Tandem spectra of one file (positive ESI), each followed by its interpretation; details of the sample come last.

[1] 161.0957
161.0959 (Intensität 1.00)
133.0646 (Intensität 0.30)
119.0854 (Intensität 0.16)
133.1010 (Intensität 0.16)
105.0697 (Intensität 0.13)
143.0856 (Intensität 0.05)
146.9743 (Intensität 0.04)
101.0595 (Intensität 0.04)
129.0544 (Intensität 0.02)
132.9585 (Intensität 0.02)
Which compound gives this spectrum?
Composition C11H13O+; not identified further. Confidence 1.00. Observed at 971 s.
Peak assignments: 105.0697 = C8H9+ | 119.0854 = C9H11+ | 133.0646 = C9H9O+ | 133.1010 = C10H13+ | 143.0856 = C11H11+ | 161.0959 = C11H13O+ precursor

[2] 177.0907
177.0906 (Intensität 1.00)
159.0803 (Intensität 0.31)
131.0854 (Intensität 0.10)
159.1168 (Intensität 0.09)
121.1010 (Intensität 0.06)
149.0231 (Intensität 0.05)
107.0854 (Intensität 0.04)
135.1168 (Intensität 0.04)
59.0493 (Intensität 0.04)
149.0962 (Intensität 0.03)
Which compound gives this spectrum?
Composition C11H13O2+; not identified further. Confidence 1.00. Observed at 972 s.
Peak assignments: 59.0493 = C3H7O+ | 107.0854 = C8H11+ | 121.1010 = C9H13+ | 131.0854 = C10H11+ | 149.0962 = C10H13O+ | 159.0803 = C11H11O+ | 177.0906 = C11H13O2+ precursor

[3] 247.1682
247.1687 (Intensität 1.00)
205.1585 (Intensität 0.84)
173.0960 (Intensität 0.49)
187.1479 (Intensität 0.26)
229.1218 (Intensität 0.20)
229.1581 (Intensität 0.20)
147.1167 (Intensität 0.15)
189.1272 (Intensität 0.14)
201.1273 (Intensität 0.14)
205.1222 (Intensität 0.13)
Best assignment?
Composition C16H23O2+; not identified further. Confidence 0.99. Observed at 973 s.
Peak assignments: 147.1167 = C11H15+ | 173.0960 = C12H13O+ | 187.1479 = C14H19+ | 189.1272 = C13H17O+ | 201.1273 = C14H17O+ | 205.1222 = C13H17O2+ | 205.1585 = C14H21O+ | 229.1581 = C16H21O+ | 247.1687 = C16H23O2+ precursor

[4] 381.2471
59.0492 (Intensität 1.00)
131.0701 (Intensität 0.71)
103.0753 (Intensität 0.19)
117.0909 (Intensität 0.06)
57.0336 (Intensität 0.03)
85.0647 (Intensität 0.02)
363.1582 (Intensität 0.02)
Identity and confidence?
C18H37O8+; most likely C18H36O8 as [M+H]+. No structure assigned. Class: Organooxygen compounds. Confidence 0.96. Observed at 973 s.
Peak assignments: 59.0492 = C3H7O+ | 103.0753 = C5H11O2+ | 117.0909 = C6H13O2+ | 131.0701 = C6H11O3+
Ranked candidates for C18H36O8 [M+H]+: CC(O)COC(C)COC(C)COC(C)COC(C)COC(C)C(=O)O (in silico): 18% | CC(O)COC(C)COC(C)COC(C)C(=O)OC(C)COC(C)CO: 5% | CC(O)COC(C)COC(C)COC(C)COC(C)COCCC(=O)O: 3% | something else: 74%

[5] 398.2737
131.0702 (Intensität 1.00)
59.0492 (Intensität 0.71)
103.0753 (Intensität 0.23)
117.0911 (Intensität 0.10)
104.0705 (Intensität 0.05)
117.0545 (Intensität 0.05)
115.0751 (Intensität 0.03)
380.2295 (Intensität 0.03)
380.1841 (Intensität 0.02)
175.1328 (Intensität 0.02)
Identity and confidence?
C18H40NO8+; most likely C18H36O8 as [M+NH4]+. No structure assigned. Class: Organooxygen compounds. Confidence 0.98. Observed at 976 s.
Peak assignments: 59.0492 = C3H7O+ | 103.0753 = C5H11O2+ | 117.0545 = C5H9O3+ | 117.0911 = C6H13O2+ | 131.0702 = C6H11O3+
Ranked candidates for C18H36O8 [M+NH4]+: CC(O)COC(C)COC(C)COC(C)COC(C)COC(C)C(=O)O (in silico): 20% | CC(O)COC(C)COC(C)COC(C)C(=O)OC(C)COC(C)CO: 3% | something else: 77%

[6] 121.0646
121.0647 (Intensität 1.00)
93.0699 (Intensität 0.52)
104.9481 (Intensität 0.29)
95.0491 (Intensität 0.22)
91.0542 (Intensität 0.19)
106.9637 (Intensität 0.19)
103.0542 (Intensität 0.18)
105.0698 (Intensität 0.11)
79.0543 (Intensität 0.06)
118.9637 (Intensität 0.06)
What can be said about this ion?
Composition C8H9O+; not identified further. Confidence 1.00. Observed at 976 s.
Peak assignments: 79.0543 = C6H7+ | 91.0542 = C7H7+ | 93.0699 = C7H9+ | 95.0491 = C6H7O+ | 103.0542 = C8H7+ | 121.0647 = C8H9O+ precursor

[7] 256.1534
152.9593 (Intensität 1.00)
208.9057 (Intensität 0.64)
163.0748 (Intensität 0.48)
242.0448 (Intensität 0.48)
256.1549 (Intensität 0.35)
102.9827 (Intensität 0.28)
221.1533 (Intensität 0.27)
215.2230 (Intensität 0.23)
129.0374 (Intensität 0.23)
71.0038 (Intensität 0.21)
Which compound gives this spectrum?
No annotation. Observed at 976 s.

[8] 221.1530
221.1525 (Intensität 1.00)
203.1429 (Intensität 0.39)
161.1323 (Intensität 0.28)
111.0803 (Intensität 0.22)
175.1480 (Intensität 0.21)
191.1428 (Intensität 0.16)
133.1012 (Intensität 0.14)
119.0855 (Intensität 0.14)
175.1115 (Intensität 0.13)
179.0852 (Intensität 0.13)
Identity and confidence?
Composition C14H21O2+; not identified further. Confidence 1.00. Observed at 977 s.
Peak assignments: 111.0803 = C7H11O+ | 119.0855 = C9H11+ | 133.1012 = C10H13+ | 161.1323 = C12H17+ | 175.1115 = C12H15O+ | 175.1480 = C13H19+ | 191.1428 = C13H19O+ | 203.1429 = C14H19O+ | 221.1525 = C14H21O2+ precursor

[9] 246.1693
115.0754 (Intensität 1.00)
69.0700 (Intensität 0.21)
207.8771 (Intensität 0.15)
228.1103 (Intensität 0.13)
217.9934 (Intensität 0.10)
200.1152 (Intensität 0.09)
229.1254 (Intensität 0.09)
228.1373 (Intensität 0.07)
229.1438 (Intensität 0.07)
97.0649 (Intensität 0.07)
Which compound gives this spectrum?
Composition C12H24NO4+; not identified further. Confidence 0.98. Observed at 977 s.
Peak assignments: 69.0700 = C5H9+ | 97.0649 = C6H9O+ | 115.0754 = C6H11O2+ | 229.1438 = C12H21O4+

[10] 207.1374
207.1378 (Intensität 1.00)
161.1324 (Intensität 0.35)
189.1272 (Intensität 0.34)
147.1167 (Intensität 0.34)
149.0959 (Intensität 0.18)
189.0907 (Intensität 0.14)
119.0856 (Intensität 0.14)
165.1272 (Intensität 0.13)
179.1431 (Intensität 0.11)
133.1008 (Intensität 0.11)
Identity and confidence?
Composition C13H19O2+; not identified further. Confidence 1.00. Observed at 978 s.
Peak assignments: 119.0856 = C9H11+ | 133.1008 = C10H13+ | 147.1167 = C11H15+ | 149.0959 = C10H13O+ | 161.1324 = C12H17+ | 165.1272 = C11H17O+ | 179.1431 = C12H19O+ | 189.1272 = C13H17O+ | 207.1378 = C13H19O2+ precursor

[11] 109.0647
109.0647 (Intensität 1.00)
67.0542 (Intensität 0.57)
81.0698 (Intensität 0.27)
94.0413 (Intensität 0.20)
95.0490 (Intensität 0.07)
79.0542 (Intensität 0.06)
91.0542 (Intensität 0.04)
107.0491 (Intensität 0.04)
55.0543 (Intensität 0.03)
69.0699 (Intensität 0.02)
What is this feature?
Composition C7H9O+; not identified further. Confidence 1.00. Observed at 978 s.
Peak assignments: 55.0543 = C4H7+ | 67.0542 = C5H7+ | 79.0542 = C6H7+ | 81.0698 = C6H9+ | 91.0542 = C7H7+ | 94.0413 = C6H6O+• | 95.0490 = C6H7O+ | 109.0647 = C7H9O+ precursor

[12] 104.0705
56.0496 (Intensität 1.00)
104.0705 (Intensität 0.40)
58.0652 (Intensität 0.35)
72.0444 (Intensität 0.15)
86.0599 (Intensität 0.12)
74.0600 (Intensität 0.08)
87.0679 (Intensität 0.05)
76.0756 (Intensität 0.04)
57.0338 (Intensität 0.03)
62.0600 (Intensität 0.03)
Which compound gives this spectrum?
Composition C4H10NO2+; not identified further. Confidence 1.00. Observed at 978 s.
Peak assignments: 56.0496 = C3H6N+ | 58.0652 = C3H8N+ | 72.0444 = C3H6NO+ | 74.0600 = C3H8NO+ | 76.0756 = C3H10NO+ | 86.0599 = C4H8NO+ | 104.0705 = C4H10NO2+ precursor

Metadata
Acquired on: Q Exactive HF
Study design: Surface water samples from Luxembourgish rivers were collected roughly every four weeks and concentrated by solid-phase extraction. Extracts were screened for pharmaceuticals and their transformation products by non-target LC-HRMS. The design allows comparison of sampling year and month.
Material: river surface water
Method: LC-HRMS Q Exactive HF, positive mode
Setting: river, Luxembourg monitoring
Extract: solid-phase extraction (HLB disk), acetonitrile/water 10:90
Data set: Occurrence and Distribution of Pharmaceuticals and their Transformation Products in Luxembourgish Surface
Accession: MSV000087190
